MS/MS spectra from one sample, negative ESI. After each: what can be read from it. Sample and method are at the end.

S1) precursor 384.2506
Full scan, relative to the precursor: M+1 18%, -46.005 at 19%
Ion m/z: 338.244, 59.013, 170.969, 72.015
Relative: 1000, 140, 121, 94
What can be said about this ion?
Composition C19H34N3O5-; not identified further. tR 1.4 min. Energy setting: 35.
Fragment ions: 59.013 C2H3O2- | 338.244 C18H32N3O3- (loss of CH2O2)

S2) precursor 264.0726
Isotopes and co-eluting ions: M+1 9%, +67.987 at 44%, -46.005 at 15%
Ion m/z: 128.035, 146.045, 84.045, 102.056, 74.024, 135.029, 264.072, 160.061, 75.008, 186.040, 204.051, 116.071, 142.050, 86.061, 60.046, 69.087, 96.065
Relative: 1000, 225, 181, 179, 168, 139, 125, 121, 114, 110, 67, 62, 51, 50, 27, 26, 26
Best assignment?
Composition C9H14NO8-; not identified further. Class: Carboxylic acids and derivatives. tR 6.1 min. Energy setting: 35.
Fragment ions: 74.024 C2H4NO2- | 75.008 C2H3O3- | 84.045 C4H6NO- | 86.061 C4H8NO- | 102.056 C4H8NO2- | 116.071 C5H10NO2- | 128.035 C5H6NO3- | 135.029 C4H7O5- | 142.050 C6H8NO3- | 146.045 C5H8NO4- | 160.061 C6H10NO4- | 186.040 C7H8NO5- (loss of C2H6O3) | 204.051 C7H10NO6- (loss of C2H4O2) | 264.072 C9H14NO8- (precursor)

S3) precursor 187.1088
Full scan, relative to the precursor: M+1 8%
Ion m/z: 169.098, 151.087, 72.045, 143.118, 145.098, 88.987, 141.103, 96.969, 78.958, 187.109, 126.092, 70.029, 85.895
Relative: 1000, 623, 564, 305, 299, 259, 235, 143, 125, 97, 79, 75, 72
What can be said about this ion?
Composition C8H15N2O3-; not identified further. tR 6.4 min. Energy setting: 35.
Fragment ions: 70.029 C3H4NO- | 72.045 C3H6NO- | 126.092 C7H12NO- (loss of CH3NO2) | 141.103 C7H13N2O- (loss of CH2O2) | 143.118 C7H15N2O- (loss of CO2) | 145.098 C6H13N2O2- (loss of C2H2O) | 151.087 C8H11N2O- (loss of 2 H2O) | 169.098 C8H13N2O2- (loss of H2O) | 187.109 C8H15N2O3- (precursor)

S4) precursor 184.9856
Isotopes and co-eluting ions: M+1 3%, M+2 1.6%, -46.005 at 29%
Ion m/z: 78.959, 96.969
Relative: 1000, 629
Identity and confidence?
Composition C3H6O7P-; not identified further. tR 6.3 min. Energy setting: 35.
Fragment ions: 78.959 O3P- | 96.969 H2O4P- (loss of C3H4O3)

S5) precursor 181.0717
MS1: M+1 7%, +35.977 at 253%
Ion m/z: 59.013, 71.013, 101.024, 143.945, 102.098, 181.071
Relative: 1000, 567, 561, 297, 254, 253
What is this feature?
Ion C6H13O6-, likely [M-H]- of C6H14O6; structure open. Class: Organooxygen compounds. tR 5.4 min. Energy setting: 35.
Fragment ions: 59.013 C2H3O2- | 71.013 C3H3O2- | 101.024 C4H5O3- (loss of C2H8O3) | 181.071 C6H13O6- (precursor)
Ranked candidates for C6H14O6 [M-H]-: 32% Mannitol, OCC(O)C(O)C(O)C(O)CO | 4% 3-(hydroxymethyl)pentane-1,2,3,4,5-pentol, OCC(O)C(O)(CO)C(O)CO | 4% 2-(hydroxymethyl)pentane-1,2,3,4,5-pentol, OCC(O)C(O)C(O)(CO)CO | 60% not listed

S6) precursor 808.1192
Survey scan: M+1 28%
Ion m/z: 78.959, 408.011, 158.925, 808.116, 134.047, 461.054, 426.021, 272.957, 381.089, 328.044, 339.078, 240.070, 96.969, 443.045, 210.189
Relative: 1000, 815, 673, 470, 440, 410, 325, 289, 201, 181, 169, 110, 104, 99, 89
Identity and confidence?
[M-H]- of Acetyl-CoA (C23H38N7O17P3S); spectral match. CC(=O)SCCNC(=O)CCNC(=O)C(O)C(C)(C)COP(=O)(O)OP(=O)(O)OCC1OC(n2cnc3c(N)ncnc32)C(O)C1OP(=O)(O)O. Class: Fatty Acyls. tR 6.0 min. Energy setting: 35.
Fragment ions: 78.959 O3P- metaphosphate | 134.047 C5H4N5- deprotonated adenine | 808.116 C23H37N7O17P3S- (precursor)

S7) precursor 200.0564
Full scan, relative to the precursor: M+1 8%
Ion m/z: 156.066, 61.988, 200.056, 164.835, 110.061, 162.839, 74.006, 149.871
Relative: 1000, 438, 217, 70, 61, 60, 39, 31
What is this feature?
Best ion formula, uncertain: C8H10NO5-. May be an in-source fragment. tR 3.0 min. Energy setting: 35.
Fragment ions: 110.061 C6H8NO- (loss of C2H2O4) | 156.066 C7H10NO3- (loss of CO2) | 200.056 C8H10NO5- (precursor)

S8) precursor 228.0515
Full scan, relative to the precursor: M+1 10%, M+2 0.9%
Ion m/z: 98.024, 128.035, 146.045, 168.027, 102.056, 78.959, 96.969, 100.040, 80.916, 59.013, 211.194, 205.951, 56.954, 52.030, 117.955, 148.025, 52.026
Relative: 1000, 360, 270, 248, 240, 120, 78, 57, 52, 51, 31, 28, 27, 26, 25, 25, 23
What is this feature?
Composition C9H10NO6-; not identified further. tR 6.1 min. Energy setting: 35.
Fragment ions: 59.013 C2H3O2- | 98.024 C4H4NO2- | 100.040 C4H6NO2- | 128.035 C5H6NO3- | 146.045 C5H8NO4- (loss of C4H2O2)

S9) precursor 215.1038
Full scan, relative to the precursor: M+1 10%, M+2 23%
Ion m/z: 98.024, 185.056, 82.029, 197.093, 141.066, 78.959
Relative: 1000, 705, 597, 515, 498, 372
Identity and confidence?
Composition C9H15N2O4-; not identified further. tR 3.1 min. Energy setting: 35.
Fragment ions: 82.029 C4H4NO- | 98.024 C4H4NO2- | 141.066 C6H9N2O2- (loss of C3H6O2) | 185.056 C7H9N2O4- (loss of C2H6) | 197.093 C9H13N2O3- (loss of H2O)

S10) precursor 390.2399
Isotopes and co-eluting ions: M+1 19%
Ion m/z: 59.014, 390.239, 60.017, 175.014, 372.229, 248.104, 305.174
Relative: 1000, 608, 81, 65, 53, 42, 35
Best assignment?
C21H32N3O4- fits the precursor and fragments; [M-H]- of C21H33N3O4. Structure not assigned. tR 1.1 min. Energy setting: 35.
Fragment ions: 59.014 C2H3O2- | 248.104 C12H14N3O3- | 372.229 C21H30N3O3- (loss of H2O) | 390.239 C21H32N3O4- (precursor)

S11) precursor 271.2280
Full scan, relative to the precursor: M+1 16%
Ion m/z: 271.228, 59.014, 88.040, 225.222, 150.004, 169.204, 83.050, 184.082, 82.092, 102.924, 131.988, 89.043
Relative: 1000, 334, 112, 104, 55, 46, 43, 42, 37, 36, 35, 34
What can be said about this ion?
Composition C16H31O3-; not identified further. Class: Fatty Acyls. tR 1.2 min. Energy setting: 35.
Fragment ions: 59.014 C2H3O2- | 83.050 C5H7O- | 225.222 C15H29O- (loss of CH2O2) | 271.228 C16H31O3- (precursor)

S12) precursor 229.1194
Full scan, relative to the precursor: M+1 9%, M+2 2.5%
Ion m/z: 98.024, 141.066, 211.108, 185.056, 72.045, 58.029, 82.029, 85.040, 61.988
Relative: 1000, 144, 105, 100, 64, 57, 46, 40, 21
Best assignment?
Ion C10H17N2O4-, likely [M-H]- of C10H18N2O4; structure open. tR 3.0 min. Energy setting: 35.
Fragment ions: 58.029 C2H4NO- | 72.045 C3H6NO- | 82.029 C4H4NO- | 98.024 C4H4NO2- | 141.066 C6H9N2O2- (loss of C4H8O2) | 185.056 C7H9N2O4- (loss of C3H8) | 211.108 C10H15N2O3- (loss of H2O)
Ranked candidates for C10H18N2O4 [M-H]-: 7% CC(=O)NCCCCNC(=O)CCC(=O)O (in silico) | 6% 4-[2-(2-methylpropanoylamino)ethylamino]-4-oxobutanoic acid, CC(C)C(=O)NCCNC(=O)CCC(=O)O | 5% 4-[2-(butanoylamino)ethylamino]-4-oxobutanoic acid, CCCC(=O)NCCNC(=O)CCC(=O)O | 82% not listed

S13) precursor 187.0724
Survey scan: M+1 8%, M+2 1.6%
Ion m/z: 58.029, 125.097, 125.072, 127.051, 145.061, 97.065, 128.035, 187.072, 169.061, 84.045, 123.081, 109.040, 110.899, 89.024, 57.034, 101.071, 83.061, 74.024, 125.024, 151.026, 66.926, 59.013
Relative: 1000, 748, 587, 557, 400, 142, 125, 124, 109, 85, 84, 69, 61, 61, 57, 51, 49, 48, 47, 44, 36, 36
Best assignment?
Composition C7H11N2O4-; not identified further. Class: Carboxylic acids and derivatives. tR 3.0 min. Energy setting: 35.
Fragment ions: 57.034 C3H5O- | 58.029 C2H4NO- | 74.024 C2H4NO2- | 83.061 C4H7N2- | 84.045 C4H6NO- | 89.024 C3H5O3- (loss of C4H6N2O) | 97.065 C6H9O- (loss of CH2N2O3) | 101.071 C4H9N2O- (loss of C3H2O3) | 109.040 C5H5N2O- (loss of C2H6O3) | 125.024 C6H5O3- (loss of CH6N2O) | 125.072 C6H9N2O- (loss of CH2O3) | 127.051 C5H7N2O2- (loss of C2H4O2) | 128.035 C5H6NO3- (loss of C2H5NO) | 145.061 C5H9N2O3- (loss of C2H2O) | 169.061 C7H9N2O3- (loss of H2O) | 187.072 C7H11N2O4- (precursor)

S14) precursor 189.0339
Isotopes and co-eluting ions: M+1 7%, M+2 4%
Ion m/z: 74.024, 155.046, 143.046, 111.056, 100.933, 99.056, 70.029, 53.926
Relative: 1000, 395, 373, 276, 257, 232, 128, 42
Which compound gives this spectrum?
Composition C6H9N2O3S-; not identified further. Class: Carboxylic acids and derivatives. tR 2.7 min. Energy setting: 35.
Fragment ions: 70.029 C3H4NO- | 74.024 C2H4NO2- | 99.056 C4H7N2O- (loss of C2H2O2S) | 111.056 C5H7N2O- (loss of CH2O2S) | 143.046 C5H7N2O3- (loss of CH2S) | 155.046 C6H7N2O3- (loss of H2S)

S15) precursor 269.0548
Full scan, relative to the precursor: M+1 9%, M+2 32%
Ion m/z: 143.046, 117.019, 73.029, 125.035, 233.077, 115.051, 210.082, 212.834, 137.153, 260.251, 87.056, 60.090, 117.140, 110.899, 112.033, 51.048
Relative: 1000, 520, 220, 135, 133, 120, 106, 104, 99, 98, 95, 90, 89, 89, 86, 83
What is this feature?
Composition C8H14ClN2O6-; not identified further. Another ion of the same compound would help confirm this. tR 4.2 min. Energy setting: 35.
Fragment ions: 73.029 C3H5O2- | 87.056 C3H7N2O- | 115.051 C4H7N2O2- | 117.019 C4H5O4- | 125.035 C5H5N2O2- | 143.046 C5H7N2O3- | 233.077 C8H13N2O6- (loss of HCl)

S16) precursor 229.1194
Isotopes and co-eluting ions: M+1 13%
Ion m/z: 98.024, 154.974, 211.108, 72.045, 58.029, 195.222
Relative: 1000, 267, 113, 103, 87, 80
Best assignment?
Ion C10H17N2O4-, likely [M-H]- of C10H18N2O4; structure open. tR 4.4 min. Energy setting: 35.
Fragment ions: 58.029 C2H4NO- | 72.045 C3H6NO- | 98.024 C4H4NO2- | 211.108 C10H15N2O3- (loss of H2O)
Ranked candidates for C10H18N2O4 [M-H]-: 17% CC(=O)NCCCCNC(=O)CCC(=O)O (in silico) | 83% not listed

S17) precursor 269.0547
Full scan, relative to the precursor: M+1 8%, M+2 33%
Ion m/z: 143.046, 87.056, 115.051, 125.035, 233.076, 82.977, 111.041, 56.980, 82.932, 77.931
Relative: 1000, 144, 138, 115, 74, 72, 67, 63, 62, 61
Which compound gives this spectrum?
Ion C8H14ClN2O6-, likely [M+Cl]- of C8H14N2O6; structure open. tR 3.8 min. Energy setting: 35.
Fragment ions: 87.056 C3H7N2O- | 115.051 C4H7N2O2- | 125.035 C5H5N2O2- | 143.046 C5H7N2O3- | 233.076 C8H13N2O6- (loss of HCl)
Ranked candidates for C8H14N2O6 [M+Cl]-: 25% O=CNCC(=O)NC1OC(CO)C(O)C1O | 10% O=CNCC(=O)NC1OCC(O)C(O)C1O (in silico) | 6% NC(=O)CN(C=O)C1OC(CO)C(O)C1O | 59% not listed

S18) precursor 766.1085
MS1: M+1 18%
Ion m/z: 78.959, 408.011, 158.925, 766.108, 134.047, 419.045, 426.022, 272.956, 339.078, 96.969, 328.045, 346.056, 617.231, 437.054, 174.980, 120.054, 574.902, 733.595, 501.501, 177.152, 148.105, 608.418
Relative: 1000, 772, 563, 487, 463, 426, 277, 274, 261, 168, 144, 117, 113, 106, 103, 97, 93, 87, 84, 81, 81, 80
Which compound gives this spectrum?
Composition C21H35N7O16P3S-; not identified further. Class: Purine nucleotides. tR 6.0 min. Energy setting: 35.
Fragment ions: 78.959 O3P- | 96.969 H2O4P- | 134.047 C5H4N5- | 766.108 C21H35N7O16P3S- (precursor)

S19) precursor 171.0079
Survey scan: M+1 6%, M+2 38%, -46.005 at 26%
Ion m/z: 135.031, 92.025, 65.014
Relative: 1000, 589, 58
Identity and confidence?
Composition C5H4ClN4O-; not identified further. tR 2.7 min. Energy setting: 35.
Fragment ions: 65.014 C3HN2- | 92.025 C4H2N3- (loss of CH2ClNO) | 135.031 C5H3N4O- (loss of HCl)

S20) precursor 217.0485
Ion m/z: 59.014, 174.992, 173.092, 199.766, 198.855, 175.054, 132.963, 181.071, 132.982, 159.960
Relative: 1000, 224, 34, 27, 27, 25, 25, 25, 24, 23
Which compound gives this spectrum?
Ion C6H14ClO6-, likely [M+Cl]- of C6H14O6; structure open. Another ion of the same compound would help confirm this. tR 5.4 min. Energy setting: 35.
Fragment ions: 59.014 C2H3O2-

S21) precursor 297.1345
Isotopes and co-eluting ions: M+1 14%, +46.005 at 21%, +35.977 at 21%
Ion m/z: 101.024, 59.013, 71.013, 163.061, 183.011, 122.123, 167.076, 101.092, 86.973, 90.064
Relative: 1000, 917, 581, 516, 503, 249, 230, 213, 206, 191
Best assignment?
Composition C15H21O6-; not identified further. tR 1.3 min. Energy setting: 35.
Fragment ions: 59.013 C2H3O2- | 71.013 C3H3O2- | 101.024 C4H5O3- | 163.061 C6H11O5-
Ranked candidates for C15H22O6 [M-H]-: 23% 2-[2-(4-methoxyphenyl)ethoxy]-6-methyloxane-3,4,5-triol, COc1ccc(CCOC2OC(C)C(O)C(O)C2O)cc1 | 77% not listed

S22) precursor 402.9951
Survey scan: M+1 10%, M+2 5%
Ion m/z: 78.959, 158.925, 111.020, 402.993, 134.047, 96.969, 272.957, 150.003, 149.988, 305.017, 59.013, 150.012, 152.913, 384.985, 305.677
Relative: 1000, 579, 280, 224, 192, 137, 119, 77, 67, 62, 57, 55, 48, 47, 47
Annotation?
Putatively Uridine 5'-diphosphate (C9H14N2O12P2, [M-H]-): O=c1ccn(C2OC(COP(=O)(O)OP(=O)(O)O)C(O)C2O)c(=O)[nH]1. Class: Nucleosides, nucleotides, and analogues / Pyrimidine nucleotides. tR 6.3 min. Energy setting: 35.
Fragment ions: 78.959 O3P- metaphosphate | 96.969 H2O4P- dihydrogen phosphate | 111.020 C4H3N2O2- (*n1ccc(=O)[nH]c1=O) | 305.017 C9H10N2O8P- (*P(=O)(O)OCC1OC(n2ccc(=O)[nH]c2=O)C(O)C1O) | 402.993 C9H13N2O12P2- (precursor)

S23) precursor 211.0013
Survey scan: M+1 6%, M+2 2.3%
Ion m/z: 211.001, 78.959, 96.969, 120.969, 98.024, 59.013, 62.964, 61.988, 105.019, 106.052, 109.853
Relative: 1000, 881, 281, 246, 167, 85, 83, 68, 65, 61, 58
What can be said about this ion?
Ion C5H8O7P-, likely [M-H]- of C5H9O7P; structure open. tR 3.0 min. Energy setting: 35.
Fragment ions: 59.013 C2H3O2- | 78.959 O3P- | 96.969 H2O4P- | 105.019 C3H5O4- | 120.969 C2H2O4P- (loss of C3H6O3) | 211.001 C5H8O7P- (precursor)
Ranked candidates for C5H9O7P [M-H]-: 23% O=P1(O)OC2OCC(O)C(O)C2O1 | 16% O=P1(O)OC2OC(CO)C(O)C2O1 | 61% not listed

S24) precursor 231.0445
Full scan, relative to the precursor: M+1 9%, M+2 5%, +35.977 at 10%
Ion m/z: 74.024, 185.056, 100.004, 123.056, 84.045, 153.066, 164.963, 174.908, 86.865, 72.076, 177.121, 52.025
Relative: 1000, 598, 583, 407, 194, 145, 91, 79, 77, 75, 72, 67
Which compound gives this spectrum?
Ion C8H11N2O4S-, likely [M-H]- of C8H12N2O4S; structure open. Class: Carboxylic acids and derivatives. tR 2.8 min. Energy setting: 35.
Fragment ions: 74.024 C2H4NO2- | 84.045 C4H6NO- | 100.004 C3H2NO3- | 123.056 C6H7N2O- | 153.066 C7H9N2O2- (loss of CH2O2S) | 185.056 C7H9N2O4- (loss of CH2S)

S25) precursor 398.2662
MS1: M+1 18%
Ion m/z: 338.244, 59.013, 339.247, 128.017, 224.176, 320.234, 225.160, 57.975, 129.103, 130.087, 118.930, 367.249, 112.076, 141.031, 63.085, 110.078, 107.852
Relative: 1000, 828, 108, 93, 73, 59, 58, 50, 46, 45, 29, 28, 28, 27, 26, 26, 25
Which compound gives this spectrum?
Best ion formula, uncertain: C20H36N3O5-. tR 1.4 min. Energy setting: 35.
Fragment ions: 59.013 C2H3O2- | 129.103 C6H13N2O- | 130.087 C6H12NO2- | 224.176 C12H22N3O- | 225.160 C12H21N2O2- | 320.234 C18H30N3O2- (loss of C2H6O3) | 338.244 C18H32N3O3- (loss of C2H4O2)

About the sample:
Species: Vibrio cholerae
Acquired on: Thermo Fusion Orbitrap
Study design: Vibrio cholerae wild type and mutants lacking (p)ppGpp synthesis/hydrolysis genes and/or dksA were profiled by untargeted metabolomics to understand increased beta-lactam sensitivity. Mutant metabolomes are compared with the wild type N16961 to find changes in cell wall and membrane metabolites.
Method: hilic neg
Material: bacterial cells
Strain: N16961 background
Sample: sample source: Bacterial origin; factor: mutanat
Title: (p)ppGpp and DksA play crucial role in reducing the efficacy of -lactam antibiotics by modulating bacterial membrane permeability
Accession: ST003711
